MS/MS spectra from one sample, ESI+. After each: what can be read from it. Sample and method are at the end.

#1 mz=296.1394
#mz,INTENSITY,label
86.0974,143,C5H12N+
164.0953,1000,C9H12N2O+•
296.1392,280,C17H18N3O2+ (precursor)
Assignment: Level 4: C17H17N3O2 | [M+H]+. Retention time: 191 s.

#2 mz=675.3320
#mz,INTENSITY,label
55.0553,106,
83.0866,135,
122.0620,96,C4H9FNO2+
124.0776,342,C4H11FNO2+
126.0929,143,
138.0934,86,C5H13FNO2+
180.1044,1000,C5H12F2N5+
209.1307,89,C8H18FN2O3+
324.1121,130,
383.1320,514,
470.2749,121,
514.2270,102,
657.3221,114,C34H39F2N10O2+ loss of H2O
675.3287,89,C34H41F2N10O3+ (precursor)
Assignment: Best formula C34H40F2N10O3 as [M+H]+; not identified further. Retention time: 311 s.

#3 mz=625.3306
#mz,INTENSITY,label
55.0552,390,C4H7+
83.0867,402,
126.0930,323,
148.0779,686,
150.0938,489,C6H16NOS+
166.0884,437,
168.0499,257,
291.1741,369,
293.1899,251,
400.2289,735,
482.2372,286,
500.2454,745,C21H35FN7O4S+
607.3200,305,C28H44FN8O4S+ loss of H2O
625.3307,1000,C28H46FN8O5S+ (precursor)
Assignment: Formula only (level 4): C28H45FN8O5S, [M+H]+. Retention time: 343 s.

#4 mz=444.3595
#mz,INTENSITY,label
81.0700,65,C6H9+
109.1014,44,C8H13+
121.0656,59,C8H9O+
137.0962,65,C9H13O+
164.0840,118,C10H12O2+•
165.0917,286,C10H13O2+
203.1069,1000,C13H15O2+
329.9800,57,
426.3506,308,C27H44N3O+ loss of H2O
Assignment: Level 4: C27H45N3O2 | [M+H]+. Retention time: 556 s.

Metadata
Organism or sample type: Mus musculus
Mass spectrometer: Q Exactive
Study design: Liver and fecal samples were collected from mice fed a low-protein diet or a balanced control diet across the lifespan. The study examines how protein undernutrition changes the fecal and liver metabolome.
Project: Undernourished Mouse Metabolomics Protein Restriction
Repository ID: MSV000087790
